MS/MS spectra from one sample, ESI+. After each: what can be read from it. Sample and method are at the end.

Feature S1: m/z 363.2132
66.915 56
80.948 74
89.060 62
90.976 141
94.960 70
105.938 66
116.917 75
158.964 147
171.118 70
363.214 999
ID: No annotation. tR 7.6 min.

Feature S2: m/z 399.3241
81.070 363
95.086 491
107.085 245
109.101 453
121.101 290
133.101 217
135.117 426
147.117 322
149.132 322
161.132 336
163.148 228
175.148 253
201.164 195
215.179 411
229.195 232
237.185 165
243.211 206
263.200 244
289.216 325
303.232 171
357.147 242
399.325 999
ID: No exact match. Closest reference: ChenoDeoxyCholic acid, CC(CCC(=O)O)C1CCC2C3C(O)CC4CC(O)CCC4(C)C3CCC12C ([M+H-2H2O]+ 357.2788), shifted by +42.0470 (+C3H6). Ion formula C27H43O2+. The link is tentative. tR 7.9 min.
Peaks: 399.325: C27H43O2+ precursor | 303.232: C20H31O2+ (loss of C7H12) | 289.216: C19H29O2+ | 263.200: C17H27O2+ | 243.211: C18H27+ | 237.185: C15H25O2+ | 229.195: C17H25+ | 215.179: C16H23+ | 201.164: C15H21+ | 175.148: C13H19+ | 163.148: C12H19+ | 161.132: C12H17+ | 149.132: C11H17+ | 147.117: C11H15+ | 135.117: C10H15+ | 133.101: C10H13+ | 121.101: C9H13+ | 109.101: C8H13+ | 107.085: C8H11+ | 95.086: C7H11+ | 81.070: C6H9+

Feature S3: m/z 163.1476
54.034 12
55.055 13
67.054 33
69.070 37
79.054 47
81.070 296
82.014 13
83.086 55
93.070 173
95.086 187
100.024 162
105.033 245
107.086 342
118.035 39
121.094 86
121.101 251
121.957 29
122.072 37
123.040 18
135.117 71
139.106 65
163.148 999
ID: Composition C12H19+; not identified further. (p = 0.99). tR 7.7 min.
Peaks: 163.148: C12H19+ precursor | 135.117: C10H15+ (loss of C2H4) | 121.101: C9H13+ (loss of C3H6) | 107.086: C8H11+ (loss of C4H8) | 95.086: C7H11+ (loss of C5H8) | 93.070: C7H9+ (loss of C5H10) | 83.086: C6H11+ (loss of C6H8) | 81.070: C6H9+ (loss of C6H10) | 79.054: C6H7+ (loss of C6H12) | 69.070: C5H9+ (loss of C7H10) | 67.054: C5H7+ (loss of C7H12)

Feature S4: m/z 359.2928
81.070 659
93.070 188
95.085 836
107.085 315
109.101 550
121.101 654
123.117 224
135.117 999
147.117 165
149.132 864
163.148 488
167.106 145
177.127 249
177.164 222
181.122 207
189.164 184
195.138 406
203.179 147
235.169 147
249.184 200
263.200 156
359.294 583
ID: Composition C24H39O2+; not identified further. Likely class: Steroids and steroid derivatives. (p = 1.00). tR 7.6 min.
Peaks: 359.294: C24H39O2+ precursor | 263.200: C17H27O2+ (loss of C7H12) | 249.184: C16H25O2+ | 235.169: C15H23O2+ | 203.179: C15H23+ | 195.138: C12H19O2+ | 189.164: C14H21+ | 181.122: C11H17O2+ | 177.164: C13H21+ | 177.127: C12H17O+ | 167.106: C10H15O2+ | 163.148: C12H19+ | 149.132: C11H17+ | 147.117: C11H15+ | 135.117: C10H15+ | 123.117: C9H15+ | 121.101: C9H13+ | 109.101: C8H13+ | 107.085: C8H11+ | 95.085: C7H11+ | 93.070: C7H9+ | 81.070: C6H9+

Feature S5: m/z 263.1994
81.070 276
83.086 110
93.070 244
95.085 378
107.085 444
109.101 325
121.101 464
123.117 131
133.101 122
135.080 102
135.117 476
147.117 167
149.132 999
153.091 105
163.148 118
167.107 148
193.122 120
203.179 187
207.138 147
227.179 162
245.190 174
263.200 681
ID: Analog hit: FA 18:3;O | [M+H-H2O]+ | delta -14.0157 | -CH2. Ion formula C17H27O2+. The formula is firmer than the structure. Possibly an in-source product of S4. tR 7.7 min.
Peaks: 263.200: C17H27O2+ precursor | 245.190: C17H25O+ (loss of H2O) | 227.179: C17H23+ (loss of 2 H2O) | 207.138: C13H19O2+ (loss of C4H8) | 203.179: C15H23+ (loss of C2H4O2) | 193.122: C12H17O2+ (loss of C5H10) | 167.107: C10H15O2+ (loss of C7H12) | 163.148: C12H19+ | 153.091: C9H13O2+ | 149.132: C11H17+ | 147.117: C11H15+ | 135.117: C10H15+ | 135.080: C9H11O+ | 133.101: C10H13+ | 123.117: C9H15+ | 121.101: C9H13+ | 109.101: C8H13+ | 107.085: C8H11+ | 95.085: C7H11+ | 93.070: C7H9+ | 83.086: C6H11+ | 81.070: C6H9+

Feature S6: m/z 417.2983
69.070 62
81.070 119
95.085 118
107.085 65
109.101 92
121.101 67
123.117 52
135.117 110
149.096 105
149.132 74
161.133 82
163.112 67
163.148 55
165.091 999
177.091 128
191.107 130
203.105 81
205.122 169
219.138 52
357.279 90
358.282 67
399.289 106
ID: Ion C26H41O4+, likely [M+H]+ of C26H40O4; structure open. (p = 0.85). tR 7.8 min.
Candidates for C26H40O4 [M+H]+, with the chance of each: CC(=CCCCCC(C)C(=O)O)CCCC1(C)CCc2c(C)c(O)c(C)c(C)c2O1 (0.08) | CC(=CCCC(C)CCCC1(C)CCc2c(C)c(O)c(C)c(C)c2O1)CCC(=O)O (in silico) (0.05) | something else (0.87)
Peaks: 399.289: C26H39O3+ (loss of H2O) | 357.279: C24H37O2+ (loss of C2H4O2) | 219.138: C14H19O2+ | 205.122: C13H17O2+ | 191.107: C12H15O2+ | 177.091: C11H13O2+ | 165.091: C10H13O2+ | 163.148: C12H19+ | 163.112: C11H15O+ | 161.133: C12H17+ | 149.132: C11H17+ | 149.096: C10H13O+ | 135.117: C10H15+ | 123.117: C9H15+ | 121.101: C9H13+ | 109.101: C8H13+ | 107.085: C8H11+ | 95.085: C7H11+ | 81.070: C6H9+ | 69.070: C5H9+

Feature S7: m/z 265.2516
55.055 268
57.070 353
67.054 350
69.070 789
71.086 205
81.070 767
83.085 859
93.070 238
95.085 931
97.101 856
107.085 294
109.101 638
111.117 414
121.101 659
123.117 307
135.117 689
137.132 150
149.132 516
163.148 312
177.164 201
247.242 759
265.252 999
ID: Composition C18H33O+; not identified further. (p = 1.00). tR 7.7 min.
Peaks: 265.252: C18H33O+ precursor | 247.242: C18H31+ (loss of H2O) | 177.164: C13H21+ (loss of C5H12O) | 163.148: C12H19+ | 149.132: C11H17+ | 137.132: C10H17+ | 135.117: C10H15+ | 123.117: C9H15+ | 121.101: C9H13+ | 111.117: C8H15+ | 109.101: C8H13+ | 107.085: C8H11+ | 97.101: C7H13+ | 95.085: C7H11+ | 93.070: C7H9+ | 83.085: C6H11+ | 81.070: C6H9+ | 71.086: C5H11+ | 69.070: C5H9+ | 67.054: C5H7+ | 57.070: C4H9+ | 55.055: C4H7+

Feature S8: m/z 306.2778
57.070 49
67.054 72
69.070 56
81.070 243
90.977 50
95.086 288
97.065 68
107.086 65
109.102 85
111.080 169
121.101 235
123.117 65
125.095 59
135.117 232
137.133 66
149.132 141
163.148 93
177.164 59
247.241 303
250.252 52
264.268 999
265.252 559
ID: Composition C20H36NO+; not identified further. (p = 0.96). tR 7.7 min.
Peaks: 265.252: C18H33O+ (loss of C2H3N) | 264.268: C18H34N+ (loss of C2H2O) | 250.252: C17H32N+ (loss of C3H4O) | 247.241: C18H31+ (loss of C2H5NO) | 177.164: C13H21+ | 163.148: C12H19+ | 149.132: C11H17+ | 137.133: C10H17+ | 135.117: C10H15+ | 125.095: C8H13O+ | 123.117: C9H15+ | 121.101: C9H13+ | 111.080: C7H11O+ | 109.102: C8H13+ | 107.086: C8H11+ | 97.065: C6H9O+ | 95.086: C7H11+ | 81.070: C6H9+ | 69.070: C5H9+ | 67.054: C5H7+ | 57.070: C4H9+

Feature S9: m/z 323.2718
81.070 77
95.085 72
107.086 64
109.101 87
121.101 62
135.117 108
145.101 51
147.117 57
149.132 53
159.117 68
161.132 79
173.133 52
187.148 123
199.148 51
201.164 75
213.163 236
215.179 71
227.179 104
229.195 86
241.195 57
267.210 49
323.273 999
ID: Composition C24H35+; not identified further. (p = 0.94). tR 7.7 min.
Peaks: 323.273: C24H35+ precursor | 267.210: C20H27+ (loss of C4H8) | 241.195: C18H25+ (loss of C6H10) | 229.195: C17H25+ (loss of C7H10) | 227.179: C17H23+ (loss of C7H12) | 215.179: C16H23+ | 213.163: C16H21+ | 201.164: C15H21+ | 199.148: C15H19+ | 187.148: C14H19+ | 173.133: C13H17+ | 161.132: C12H17+ | 159.117: C12H15+ | 149.132: C11H17+ | 147.117: C11H15+ | 145.101: C11H13+ | 135.117: C10H15+ | 121.101: C9H13+ | 109.101: C8H13+ | 107.086: C8H11+ | 95.085: C7H11+ | 81.070: C6H9+

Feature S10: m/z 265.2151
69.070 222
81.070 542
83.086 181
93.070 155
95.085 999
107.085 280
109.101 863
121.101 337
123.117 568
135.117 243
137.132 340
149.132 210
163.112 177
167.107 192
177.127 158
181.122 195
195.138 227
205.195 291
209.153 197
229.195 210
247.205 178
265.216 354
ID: Composition C17H29O2+; not identified further. (p = 1.00). tR 7.9 min.
Peaks: 265.216: C17H29O2+ precursor | 247.205: C17H27O+ (loss of H2O) | 229.195: C17H25+ (loss of 2 H2O) | 209.153: C13H21O2+ (loss of C4H8) | 205.195: C15H25+ (loss of C2H4O2) | 195.138: C12H19O2+ (loss of C5H10) | 181.122: C11H17O2+ (loss of C6H12) | 177.127: C12H17O+ (loss of C5H12O) | 167.107: C10H15O2+ (loss of C7H14) | 163.112: C11H15O+ | 149.132: C11H17+ | 137.132: C10H17+ | 135.117: C10H15+ | 123.117: C9H15+ | 121.101: C9H13+ | 109.101: C8H13+ | 107.085: C8H11+ | 95.085: C7H11+ | 93.070: C7H9+ | 83.086: C6H11+ | 81.070: C6H9+ | 69.070: C5H9+

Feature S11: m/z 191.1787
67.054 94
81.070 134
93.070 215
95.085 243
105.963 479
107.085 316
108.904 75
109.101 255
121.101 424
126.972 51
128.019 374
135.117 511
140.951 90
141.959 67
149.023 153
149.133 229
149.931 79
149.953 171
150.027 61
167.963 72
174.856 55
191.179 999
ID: Composition C14H23+; not identified further. (p = 1.00). tR 7.8 min.
Peaks: 191.179: C14H23+ precursor | 149.133: C11H17+ (loss of C3H6) | 135.117: C10H15+ (loss of C4H8) | 121.101: C9H13+ (loss of C5H10) | 109.101: C8H13+ (loss of C6H10) | 107.085: C8H11+ (loss of C6H12) | 95.085: C7H11+ (loss of C7H12) | 93.070: C7H9+ (loss of C7H14) | 81.070: C6H9+ | 67.054: C5H7+

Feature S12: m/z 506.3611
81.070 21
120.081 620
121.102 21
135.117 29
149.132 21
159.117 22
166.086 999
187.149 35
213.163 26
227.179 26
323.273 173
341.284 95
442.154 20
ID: Composition C33H48NO3+; not identified further. (p = 0.98). tR 7.6 min.
Candidates for C33H49NO4 [M+H-H2O]+, with the chance of each: phenylalaninolithocholic acid, CC(CCC(=O)NC(Cc1ccccc1)C(=O)O)C1CCC2C3CCC4CC(O)CCC4(C)C3CCC12C (0.30) | something else (0.70)
Peaks: 341.284: C24H37O+ | 323.273: C24H35+ | 166.086: C9H12NO2+ | 120.081: C8H10N+

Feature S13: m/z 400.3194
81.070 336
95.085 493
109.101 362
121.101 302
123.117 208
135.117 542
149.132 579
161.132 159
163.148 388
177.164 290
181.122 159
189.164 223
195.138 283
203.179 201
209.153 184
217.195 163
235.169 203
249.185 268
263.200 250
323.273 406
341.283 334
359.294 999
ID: Composition C26H42NO2+; not identified further. (p = 0.97). tR 7.7 min.
Peaks: 359.294: C24H39O2+ (loss of C2H3N) | 341.283: C24H37O+ (loss of C2H5NO) | 323.273: C24H35+ (loss of C2H7NO2) | 263.200: C17H27O2+ | 249.185: C16H25O2+ | 235.169: C15H23O2+ | 217.195: C16H25+ | 209.153: C13H21O2+ | 203.179: C15H23+ | 195.138: C12H19O2+ | 189.164: C14H21+ | 181.122: C11H17O2+ | 177.164: C13H21+ | 163.148: C12H19+ | 161.132: C12H17+ | 149.132: C11H17+ | 135.117: C10H15+ | 123.117: C9H15+ | 121.101: C9H13+ | 109.101: C8H13+ | 95.085: C7H11+ | 81.070: C6H9+

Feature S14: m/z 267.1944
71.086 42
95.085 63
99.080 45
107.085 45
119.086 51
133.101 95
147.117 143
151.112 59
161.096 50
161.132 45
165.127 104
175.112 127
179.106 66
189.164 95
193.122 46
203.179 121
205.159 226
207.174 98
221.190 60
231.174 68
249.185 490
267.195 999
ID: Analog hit: 5-hydroxyculmorin | CC1(C)C(O)CCC2(C)C3C(O)CC2(C)C(O)C31 | [M+H-H2O]+ | delta +30.0106 | +CH2O. That gives C16H27O3+. The formula is firmer than the structure. tR 7.5 min.
Peaks: 267.195: C16H27O3+ precursor | 249.185: C16H25O2+ (loss of H2O) | 231.174: C16H23O+ (loss of 2 H2O) | 221.190: C15H25O+ (loss of CH2O2) | 207.174: C14H23O+ (loss of C2H4O2) | 205.159: C14H21O+ (loss of C2H6O2) | 193.122: C12H17O2+ (loss of C4H10O) | 179.106: C11H15O2+ (loss of C5H12O) | 165.127: C11H17O+ | 161.132: C12H17+ | 151.112: C10H15O+ | 147.117: C11H15+ | 133.101: C10H13+ | 119.086: C9H11+ | 107.085: C8H11+ | 99.080: C6H11O+ | 95.085: C7H11+

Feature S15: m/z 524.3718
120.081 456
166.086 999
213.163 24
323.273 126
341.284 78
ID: C33H49NO4, [M+H]+, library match (level 2). SMILES CC(CCC(=O)NC(Cc1ccccc1)C(=O)O)C1CCC2C3CCC4CC(O)CCC4(C)C3CCC12C. tR 7.6 min.
Peaks: 341.284: C24H37O+ | 323.273: C24H35+ | 213.163: C16H21+ | 166.086: C9H12NO2+ from *NC(Cc1ccccc1)C(=O)O | 120.081: C8H10N+ phenylalanine immonium

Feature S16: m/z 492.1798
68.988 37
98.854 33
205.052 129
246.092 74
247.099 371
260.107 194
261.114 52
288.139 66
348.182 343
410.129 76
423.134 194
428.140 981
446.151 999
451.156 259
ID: Not annotated. tR 7.8 min.

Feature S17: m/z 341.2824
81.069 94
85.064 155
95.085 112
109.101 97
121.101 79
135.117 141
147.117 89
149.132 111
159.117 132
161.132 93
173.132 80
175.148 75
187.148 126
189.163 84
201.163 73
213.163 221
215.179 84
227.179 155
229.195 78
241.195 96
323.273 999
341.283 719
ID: Composition C24H37O+; not identified further. (p = 1.00). tR 7.7 min.
Peaks: 341.283: C24H37O+ precursor | 323.273: C24H35+ (loss of H2O) | 241.195: C18H25+ | 229.195: C17H25+ | 227.179: C17H23+ | 215.179: C16H23+ | 213.163: C16H21+ | 201.163: C15H21+ | 189.163: C14H21+ | 187.148: C14H19+ | 175.148: C13H19+ | 173.132: C13H17+ | 161.132: C12H17+ | 159.117: C12H15+ | 149.132: C11H17+ | 147.117: C11H15+ | 135.117: C10H15+ | 121.101: C9H13+ | 109.101: C8H13+ | 95.085: C7H11+ | 85.064: C5H9O+ | 81.069: C6H9+

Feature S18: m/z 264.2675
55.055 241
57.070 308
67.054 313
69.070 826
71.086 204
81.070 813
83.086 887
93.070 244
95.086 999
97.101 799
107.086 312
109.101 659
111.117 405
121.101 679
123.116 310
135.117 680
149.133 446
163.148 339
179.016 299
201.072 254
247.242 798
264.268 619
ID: Composition C18H34N+; not identified further. (p = 1.00). tR 7.7 min.
Peaks: 264.268: C18H34N+ precursor | 247.242: C18H31+ (loss of NH3) | 163.148: C12H19+ | 149.133: C11H17+ | 135.117: C10H15+ | 123.116: C9H15+ | 121.101: C9H13+ | 111.117: C8H15+ | 109.101: C8H13+ | 107.086: C8H11+ | 97.101: C7H13+ | 95.086: C7H11+ | 93.070: C7H9+ | 83.086: C6H11+ | 81.070: C6H9+ | 71.086: C5H11+ | 69.070: C5H9+ | 67.054: C5H7+ | 57.070: C4H9+ | 55.055: C4H7+

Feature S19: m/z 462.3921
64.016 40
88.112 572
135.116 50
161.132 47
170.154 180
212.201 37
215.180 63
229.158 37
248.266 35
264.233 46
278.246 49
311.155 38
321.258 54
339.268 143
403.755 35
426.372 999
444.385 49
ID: Ion C29H52NO3+, likely [M+H]+ of C29H51NO3; structure open. Likely class: Steroids and steroid derivatives. (p = 0.94). tR 7.6 min.
Peaks: 444.385: C29H50NO2+ (loss of H2O) | 426.372: C29H48NO+ (loss of 2 H2O) | 264.233: C17H30NO+ | 215.180: C16H23+ | 170.154: C10H20NO+ | 161.132: C12H17+ | 135.116: C10H15+ | 88.112: C5H14N+

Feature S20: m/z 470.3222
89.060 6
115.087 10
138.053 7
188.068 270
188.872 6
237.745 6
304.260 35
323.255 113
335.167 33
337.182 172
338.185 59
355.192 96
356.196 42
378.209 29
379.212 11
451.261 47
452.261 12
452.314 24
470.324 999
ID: No confident match or formula. tR 7.7 min.

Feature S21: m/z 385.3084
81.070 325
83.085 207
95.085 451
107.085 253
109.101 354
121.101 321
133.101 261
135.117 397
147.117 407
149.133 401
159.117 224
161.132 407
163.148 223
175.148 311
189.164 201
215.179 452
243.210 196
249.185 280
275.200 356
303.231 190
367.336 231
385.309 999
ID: Composition C26H41O2+; not identified further. Likely class: Steroids and steroid derivatives. (p = 1.00). tR 7.7 min.
Peaks: 385.309: C26H41O2+ precursor | 303.231: C20H31O2+ (loss of C6H10) | 275.200: C18H27O2+ | 249.185: C16H25O2+ | 243.210: C18H27+ | 215.179: C16H23+ | 189.164: C14H21+ | 175.148: C13H19+ | 163.148: C12H19+ | 161.132: C12H17+ | 159.117: C12H15+ | 149.133: C11H17+ | 147.117: C11H15+ | 135.117: C10H15+ | 133.101: C10H13+ | 121.101: C9H13+ | 109.101: C8H13+ | 107.085: C8H11+ | 95.085: C7H11+ | 83.085: C6H11+ | 81.070: C6H9+

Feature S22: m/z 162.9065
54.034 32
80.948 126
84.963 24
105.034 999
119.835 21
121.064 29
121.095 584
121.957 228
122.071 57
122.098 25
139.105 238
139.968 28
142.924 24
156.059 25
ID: No annotation. tR 7.6 min.

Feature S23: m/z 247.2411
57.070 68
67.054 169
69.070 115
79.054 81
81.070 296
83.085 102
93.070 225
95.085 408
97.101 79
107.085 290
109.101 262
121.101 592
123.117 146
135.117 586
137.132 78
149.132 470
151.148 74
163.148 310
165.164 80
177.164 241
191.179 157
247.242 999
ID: Composition C18H31+; not identified further. (p = 1.00). tR 7.7 min.
Peaks: 247.242: C18H31+ precursor | 191.179: C14H23+ (loss of C4H8) | 177.164: C13H21+ (loss of C5H10) | 165.164: C12H21+ (loss of C6H10) | 163.148: C12H19+ (loss of C6H12) | 151.148: C11H19+ (loss of C7H12) | 149.132: C11H17+ (loss of C7H14) | 137.132: C10H17+ | 135.117: C10H15+ | 123.117: C9H15+ | 121.101: C9H13+ | 109.101: C8H13+ | 107.085: C8H11+ | 97.101: C7H13+ | 95.085: C7H11+ | 93.070: C7H9+ | 83.085: C6H11+ | 81.070: C6H9+ | 79.054: C6H7+ | 69.070: C5H9+ | 67.054: C5H7+ | 57.070: C4H9+

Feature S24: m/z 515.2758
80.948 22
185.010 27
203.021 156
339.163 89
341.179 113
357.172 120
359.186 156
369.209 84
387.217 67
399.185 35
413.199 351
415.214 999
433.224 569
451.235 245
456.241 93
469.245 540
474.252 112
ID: Not annotated. tR 7.7 min.

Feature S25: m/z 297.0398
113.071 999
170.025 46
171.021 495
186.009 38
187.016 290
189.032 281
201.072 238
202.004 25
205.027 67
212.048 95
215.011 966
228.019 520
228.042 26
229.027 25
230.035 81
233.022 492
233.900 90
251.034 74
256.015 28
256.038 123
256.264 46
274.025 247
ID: No confident match or formula. tR 7.9 min.

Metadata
Species: Panthera leo
Mass spectrometer: Q Exactive
Preparation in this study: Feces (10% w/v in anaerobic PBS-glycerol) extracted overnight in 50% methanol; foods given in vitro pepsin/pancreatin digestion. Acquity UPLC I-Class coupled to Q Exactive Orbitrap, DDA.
Extract: 50% methanol
Method: LC-MS/MS, Q Exactive, DDA
Material: feces
Project: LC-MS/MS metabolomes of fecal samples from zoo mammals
Tags: Feces
Repository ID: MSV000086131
